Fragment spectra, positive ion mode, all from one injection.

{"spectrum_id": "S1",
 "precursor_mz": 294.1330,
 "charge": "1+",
 "data": [[100.0754,162,"C5H10NO+"],[111.0077,20],[115.0389,209,"C5H7O3+"],[123.0445,21],[128.0704,1000,"C6H10NO2+"],[129.0179,219,"C5H5O4+"],[129.0735,23],[133.0495,24],[157.0493,962,"C7H9O4+"],[158.0535,21]]}
Result: Composition C15H20NO5+; not identified further. tR 3.3 min.

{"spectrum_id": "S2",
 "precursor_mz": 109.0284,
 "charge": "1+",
 "data": [[53.0389,128,"C4H5+"],[67.0543,54],[72.9370,92],[77.9986,39],[78.9988,21],[81.0334,1000,"C5H5O+"],[81.0698,21],[82.0368,48],[87.0038,36],[90.9475,21],[109.0284,23,"precursor"]]}
Result: Composition C6H5O2+; not identified further. May be an in-source fragment. tR 3.5 min.

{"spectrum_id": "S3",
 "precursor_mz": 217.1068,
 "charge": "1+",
 "data": [[55.0544,45,"C4H7+"],[69.0699,202,"C5H9+"],[81.0335,32],[83.0490,225,"C5H7O+"],[83.0853,21],[89.0596,64,"C4H9O2+"],[101.0595,116,"C5H9O2+"],[111.0439,587,"C6H7O2+"],[111.1166,123,"C8H15+"],[129.0544,20],[129.0697,60],[155.0701,1000,"C8H11O3+"],[156.0734,47],[158.9740,45],[173.0807,834,"C8H13O4+"],[174.0836,37],[176.9843,58],[183.1013,38],[199.0965,96,"C10H15O4+"],[217.1065,638,"precursor"]]}
Result: Composition C10H17O5+; not identified further. tR 3.5 min.

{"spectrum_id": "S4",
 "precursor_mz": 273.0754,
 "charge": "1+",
 "data": [[93.0332,40,"C6H5O+"],[107.0490,137,"C7H7O+"],[111.0438,324,"C6H7O2+"],[119.0490,67,"C8H7O+"],[123.0440,321,"C7H7O2+"],[135.0438,1000,"C8H7O2+"],[136.0475,31],[139.0388,548,"C7H7O3+"],[163.0388,252,"C9H7O3+"],[181.0647,25,"C13H9O+"],[199.0753,65,"C13H11O2+"],[208.0610,28],[209.0613,21],[227.0705,31,"C14H11O3+"],[237.0551,30],[245.0805,108,"C14H13O4+"],[255.0647,140,"C15H11O4+"]]}
Result: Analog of Dihydrodaidzein (O=C1c2ccc(O)cc2OCC1c1ccc(O)cc1); mass difference +15.9949, +O. Formula C15H12O5, [M+H]+. Most simply an extra oxygen (hydroxylated or oxidized form), position undetermined. The link is tentative. tR 3.2 min.

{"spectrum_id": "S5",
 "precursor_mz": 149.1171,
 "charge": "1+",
 "data": [[59.0493,683,"C3H7O+"],[60.0527,26],[65.0386,21],[71.0491,38],[73.0647,1000,"C4H9O+"],[74.0680,46],[84.9596,22],[89.9398,42],[104.0084,38],[105.0331,35],[113.0595,29],[113.9404,27],[121.0281,113],[122.0194,30],[130.9663,80],[132.0033,104]]}
Result: C7H17O3+; most likely C7H16O3 as [M+H]+. No structure assigned. tR 3.5 min.

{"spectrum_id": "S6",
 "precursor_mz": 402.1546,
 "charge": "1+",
 "data": [[61.9017,29],[70.0651,260,"C4H8N+"],[72.0097,25],[82.8739,38],[107.0490,256,"C7H7O+"],[116.0705,1000,"C5H10NO2+"],[151.0387,933,"C8H7O3+"],[175.8308,35],[269.0813,44,"C16H13O4+"],[269.7476,36],[360.2383,54]]}
Result: The ion is best explained as C21H24NO7+. tR 3.3 min.

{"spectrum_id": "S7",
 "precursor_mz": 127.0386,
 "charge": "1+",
 "data": [[53.0388,38],[67.0542,33],[67.9347,24],[69.0333,75,"C4H5O+"],[71.0126,40,"C3H3O2+"],[71.0490,93,"C4H7O+"],[75.0173,27],[76.9488,25],[78.9520,63],[79.0540,25],[81.0334,1000,"C5H5O+"],[81.0697,148],[82.0367,39],[82.0649,24],[83.0852,31],[83.9434,41],[85.0281,26],[99.0438,28],[109.0284,121,"C6H5O2+"],[109.0647,26],[109.1008,120],[127.0387,278,"precursor"]]}
Result: Composition C6H7O3+; not identified further. tR 3.3 min.

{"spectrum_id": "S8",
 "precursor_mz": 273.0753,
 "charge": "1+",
 "data": [[93.0333,66,"C6H5O+"],[107.0490,125,"C7H7O+"],[111.0440,276,"C6H7O2+"],[123.0439,356,"C7H7O2+"],[135.0438,1000,"C8H7O2+"],[136.0494,22],[139.0388,623,"C7H7O3+"],[163.0389,210,"C9H7O3+"],[199.0750,62,"C13H11O2+"],[227.0705,27,"C14H11O3+"],[245.0807,53,"C14H13O4+"],[255.0652,84,"C15H11O4+"]]}
Result: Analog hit: Dihydrodaidzein | O=C1c2ccc(O)cc2OCC1c1ccc(O)cc1 | [M+H]+ | delta +15.9949 | +O. Formula C15H12O5, [M+H]+. Reads as an extra oxygen (hydroxylated or oxidized form). The formula is firmer than the structure. tR 3.4 min.

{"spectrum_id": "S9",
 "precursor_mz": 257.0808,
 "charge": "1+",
 "data": [[91.0542,62,"C7H7+"],[95.0490,245,"C6H7O+"],[107.0491,557,"C7H7O+"],[119.0491,909,"C8H7O+"],[120.0523,38],[121.0283,36],[123.0439,1000,"C7H7O2+"],[124.0474,53],[135.0439,426,"C8H7O2+"],[147.0440,146,"C9H7O2+"],[163.0391,53,"C9H7O3+"],[199.0750,32],[211.0758,74,"C14H11O2+"],[229.0860,201,"C14H13O3+"],[239.0708,104,"C15H11O3+"]]}
Result: C15H13O4+; most likely C15H12O4 as [M+H]+. No structure assigned. tR 3.6 min.

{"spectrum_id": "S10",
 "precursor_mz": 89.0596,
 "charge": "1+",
 "data": [[53.0787,25],[56.9649,141],[61.0286,1000,"C2H5O2+"],[70.0651,56],[72.0441,152],[72.0806,41],[74.0408,31],[89.0596,37,"precursor"]]}
Result: Composition C4H9O2+; not identified further. May be an in-source fragment. tR 3.4 min.

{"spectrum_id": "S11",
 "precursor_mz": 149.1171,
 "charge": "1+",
 "data": [[59.0494,624,"C3H7O+"],[60.0525,24],[65.0386,30],[67.0541,30],[71.0491,67,"C4H7O+"],[72.9372,21],[73.0648,1000,"C4H9O+"],[74.0680,43],[84.9596,29],[87.0441,21],[89.9399,53],[96.0330,22],[104.0088,66],[105.0333,52],[113.0596,43],[113.9400,27],[113.9636,32],[121.0285,211],[122.0192,47],[130.9666,82],[131.0494,25],[132.0036,139]]}
Result: C7H17O3+; most likely C7H16O3 as [M+H]+. No structure assigned. tR 3.3 min.

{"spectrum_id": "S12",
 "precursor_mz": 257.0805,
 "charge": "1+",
 "data": [[91.0543,51,"C7H7+"],[95.0491,184,"C6H7O+"],[107.0490,563,"C7H7O+"],[119.0490,779,"C8H7O+"],[120.0524,37],[121.0283,33],[123.0439,1000,"C7H7O2+"],[124.0476,41],[135.0439,375,"C8H7O2+"],[147.0440,127,"C9H7O2+"],[163.0383,39],[183.0808,33],[199.0753,39],[211.0752,68,"C14H11O2+"],[229.0856,170,"C14H13O3+"],[239.0704,84,"C15H11O3+"]]}
Result: C15H13O4+; most likely C15H12O4 as [M+H]+. No structure assigned. tR 3.4 min.

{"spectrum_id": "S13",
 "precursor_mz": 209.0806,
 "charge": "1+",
 "data": [[55.0179,73,"C3H3O+"],[59.0493,1000,"C3H7O+"],[73.0647,146,"C4H9O+"],[81.0333,174,"C5H5O+"],[84.9595,530],[91.0541,66,"C7H7+"],[93.0698,201,"C7H9+"],[97.0647,136,"C6H9O+"],[101.0597,186,"C5H9O2+"],[103.0540,72,"C8H7+"],[115.0754,69],[121.0647,532,"C8H9O+"],[125.9864,158],[129.0181,69,"C5H5O4+"],[131.0489,81,"C9H7O+"],[139.0024,73],[145.9294,67],[149.0594,454,"C9H9O2+"],[177.0545,618,"C10H9O3+"],[181.0856,147,"C10H13O3+"],[191.0704,337,"C11H11O3+"],[209.0808,234,"precursor"]]}
Result: Composition C11H13O4+; not identified further. tR 3.3 min.

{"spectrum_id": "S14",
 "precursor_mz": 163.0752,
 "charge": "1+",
 "data": [[55.0542,81,"C4H7+"],[57.0700,200],[72.9368,76],[73.0283,74,"C3H5O2+"],[73.0645,104],[75.0259,112],[81.0336,825,"C5H5O+"],[84.9595,521],[85.0283,79,"C4H5O2+"],[89.0595,562],[101.9635,93],[102.9754,101],[103.9981,112],[105.0335,881,"C7H5O+"],[109.0284,146,"C6H5O2+"],[121.0647,500,"C8H9O+"],[131.0496,98,"C9H7O+"],[132.0507,81],[144.1792,85],[145.0652,175,"C10H9O+"],[157.1769,94],[163.0751,1000,"precursor"]]}
Result: Composition C10H11O2+; not identified further. tR 3.6 min.

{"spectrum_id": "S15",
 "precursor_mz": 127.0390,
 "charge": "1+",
 "data": [[53.0389,72,"C4H5+"],[57.0337,25],[67.0542,43],[69.0335,73,"C4H5O+"],[69.0699,23],[71.0127,55,"C3H3O2+"],[71.0492,99,"C4H7O+"],[79.0541,37],[81.0335,1000,"C5H5O+"],[81.0699,140],[82.0368,50],[82.0650,49],[83.0855,33],[84.9597,29],[85.0282,50,"C4H5O2+"],[85.9454,30],[99.0437,44,"C5H7O2+"],[100.0756,39],[109.0283,110,"C6H5O2+"],[109.0649,47],[109.1013,129],[127.0389,245,"precursor"]]}
Result: Composition C6H7O3+; not identified further. tR 3.7 min.

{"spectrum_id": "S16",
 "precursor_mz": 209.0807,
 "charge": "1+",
 "data": [[57.0336,31],[59.0493,1000,"C3H7O+"],[73.0646,56,"C4H9O+"],[81.0334,28],[84.9596,229],[93.0698,78,"C7H9+"],[101.0596,76,"C5H9O2+"],[103.0541,60,"C8H7+"],[107.0491,34],[115.0751,34],[117.0908,69],[121.0646,217,"C8H9O+"],[125.9863,62],[129.0183,35],[131.0495,83,"C9H7O+"],[139.0033,56],[145.0284,57,"C9H5O2+"],[149.0599,205,"C9H9O2+"],[159.0437,30],[177.0545,434,"C10H9O3+"],[191.0701,109,"C11H11O3+"],[209.0802,177,"precursor"]]}
Result: Composition C11H13O4+; not identified further. tR 3.7 min.

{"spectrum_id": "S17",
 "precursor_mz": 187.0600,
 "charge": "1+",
 "data": [[67.0543,497,"C5H7+"],[71.0491,80,"C4H7O+"],[79.0541,72,"C6H7+"],[95.0490,517,"C6H7O+"],[97.0647,280,"C6H9O+"],[100.9568,37],[101.9645,109],[113.0593,41,"C6H9O2+"],[113.9637,44],[116.9516,39],[117.9593,28],[119.9752,61],[123.0439,855,"C7H7O2+"],[124.0475,48],[141.0545,1000,"C7H9O3+"],[142.0578,55],[145.9299,36],[145.9541,26],[151.0389,211,"C8H7O3+"],[163.9400,27],[169.0494,340,"C8H9O4+"],[170.0527,26]]}
Result: C8H11O5+; most likely C8H10O5 as [M+H]+. No structure assigned. tR 3.2 min.

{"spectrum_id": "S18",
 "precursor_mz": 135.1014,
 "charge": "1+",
 "data": [[59.0492,24],[73.0647,1000,"C4H9O+"],[74.0681,41],[89.0595,205,"C4H9O2+"],[117.0905,39],[118.0319,24]]}
Result: Composition C6H15O3+; not identified further. tR 3.5 min.

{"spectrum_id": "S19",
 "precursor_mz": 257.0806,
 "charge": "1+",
 "data": [[81.0333,26],[91.0540,41,"C7H7+"],[95.0491,187,"C6H7O+"],[105.0334,47,"C7H5O+"],[107.0489,498,"C7H7O+"],[111.0447,25],[119.0490,954,"C8H7O+"],[123.0439,1000,"C7H7O2+"],[124.0467,30],[135.0439,426,"C8H7O2+"],[147.0439,128,"C9H7O2+"],[151.0381,32],[153.0546,25],[163.0396,48,"C9H7O3+"],[163.0747,79],[167.0700,36],[181.0495,54,"C9H9O4+"],[183.0815,28],[193.0490,25],[211.0748,28],[229.0856,145,"C14H13O3+"],[239.0698,93,"C15H11O3+"]]}
Result: C15H13O4+; most likely C15H12O4 as [M+H]+. No structure assigned. tR 3.2 min.

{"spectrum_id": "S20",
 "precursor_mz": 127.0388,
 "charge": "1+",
 "data": [[53.0388,67,"C4H5+"],[67.0544,44],[67.9349,26],[69.0334,76,"C4H5O+"],[70.0650,21],[71.0128,57,"C3H3O2+"],[71.0491,90,"C4H7O+"],[79.0542,40],[81.0334,1000,"C5H5O+"],[81.0698,116],[82.0367,46],[82.0650,53],[83.0854,41],[84.9596,25],[85.0282,43,"C4H5O2+"],[85.9453,26],[99.0438,38],[100.0756,47],[109.0282,103,"C6H5O2+"],[109.0647,33],[109.1011,124],[127.0388,277,"precursor"]]}
Result: Composition C6H7O3+; not identified further. tR 3.5 min.

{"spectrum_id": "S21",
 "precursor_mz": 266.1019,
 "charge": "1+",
 "data": [[70.0650,230,"C4H8N+"],[98.9840,26],[116.0704,1000,"C5H10NO2+"],[117.0739,27],[151.0387,543,"C8H7O3+"],[177.0913,80,"C11H13O2+"],[195.0294,60,"C9H7O5+"],[266.1016,85,"precursor"]]}
Result: C13H16NO5+; most likely C13H15NO5 as [M+H]+. No structure assigned. Class: Carboxylic acids and derivatives. tR 3.5 min.
Ranked candidates for C13H15NO5 [M+H]+: 1-(2-hydroxy-5-methoxybenzoyl)pyrrolidine-2-carboxylic acid, COc1ccc(O)c(C(=O)N2CCCC2C(=O)O)c1, p=0.12; not listed, p=0.88

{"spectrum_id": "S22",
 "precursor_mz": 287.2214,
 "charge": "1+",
 "data": [[55.0543,45,"C4H7+"],[57.0336,49,"C3H5O+"],[62.9996,65],[64.9967,54],[66.0123,44],[69.0698,1000,"C5H9+"],[75.0263,68],[75.0444,55,"C3H7O2+"],[95.0052,51],[98.9839,104],[107.0489,120,"C7H7O+"],[111.1165,600,"C8H15+"],[119.0856,314,"C9H11+"],[124.9997,95],[135.0804,100,"C9H11O+"],[142.0850,56],[144.1023,219],[177.0551,80],[205.0503,126],[207.0651,79],[233.0453,85]]}
Result: Best structure, with high confidence: 2,2,4-Trimethyl-1,3-pentadienol diisobutyrate, CC(C)C(=O)OCC(C)(C)C(OC(=O)C(C)C)C(C)C (C16H30O4, [M+H]+). tR 3.6 min.
Ranked candidates for C16H30O4 [M+H]+: 2,2,4-Trimethyl-1,3-pentadienol diisobutyrate, CC(C)C(=O)OCC(C)(C)C(OC(=O)C(C)C)C(C)C, p=0.91; not listed, p=0.09

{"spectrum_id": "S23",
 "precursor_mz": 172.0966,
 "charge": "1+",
 "data": [[67.0542,36],[70.0652,342,"C4H8N+"],[84.9596,33],[85.9452,27],[89.9399,42],[95.0853,29],[107.0855,33],[109.1014,48],[109.9583,30],[111.0438,33],[113.9404,74],[113.9635,45],[116.0706,220,"C5H10NO2+"],[126.0913,196,"C7H12NO+"],[126.9720,36],[130.9663,127],[131.9510,38],[132.0036,118],[154.0861,1000,"C8H12NO2+"],[155.0700,30],[155.0897,70],[172.0968,142,"precursor"]]}
Result: C8H14NO3+; most likely C8H13NO3 as [M+H]+. No structure assigned. tR 3.2 min.

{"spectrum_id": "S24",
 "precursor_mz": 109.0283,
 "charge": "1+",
 "data": [[53.0389,144,"C4H5+"],[67.0542,42],[72.9371,63],[78.9987,24],[81.0334,1000,"C5H5O+"],[82.0366,49],[87.0041,27]]}
Result: Composition C6H5O2+; not identified further. tR 3.3 min.
Ranked candidates: 1,4-benzoquinone, O=C1C=CC(=O)C=C1 as [M+H]+, p=0.27; 5-Hydroxymethyl-2-furancarboxaldehyde, O=Cc1ccc(CO)o1 as [M+H-H2O]+, p=0.10; 1,2-Benzoquinone, O=C1C=CC=CC1=O as [M+H]+, p=0.06; not listed, p=0.57

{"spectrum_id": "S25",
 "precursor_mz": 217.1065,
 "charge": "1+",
 "data": [[55.0543,61,"C4H7+"],[69.0699,178,"C5H9+"],[83.0491,246,"C5H7O+"],[85.0644,48,"C5H9O+"],[89.0597,64,"C4H9O2+"],[101.0597,87,"C5H9O2+"],[111.0440,492,"C6H7O2+"],[111.1166,105,"C8H15+"],[127.0751,22],[128.9505,21],[129.0543,35],[129.0696,53],[155.0701,1000,"C8H11O3+"],[156.0729,71],[158.9733,22],[173.0807,786,"C8H13O4+"],[174.0842,61],[176.9846,32],[199.0962,62,"C10H15O4+"],[217.1065,517,"precursor"]]}
Result: Composition C10H17O5+; not identified further. tR 3.3 min.

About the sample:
Organisms in the study include: Aspergillaceae sp., Meruliaceae sp.
Acquired on: Q Exactive Plus
Study design: Thirty wood species were naturally inoculated, wetted and held at high humidity to study microbial growth. Ethanol swab extracts of the microbial growth (SE) and methanol/water extracts of unwetted wood shavings (WS) were analysed by LC-MS/MS to relate wood chemistry to microbial growth.
Extract: 50/50 methanol/water
Material: unwetted wood shavings
Data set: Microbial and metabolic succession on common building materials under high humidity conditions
Keywords: metabolomics, built environment, wood
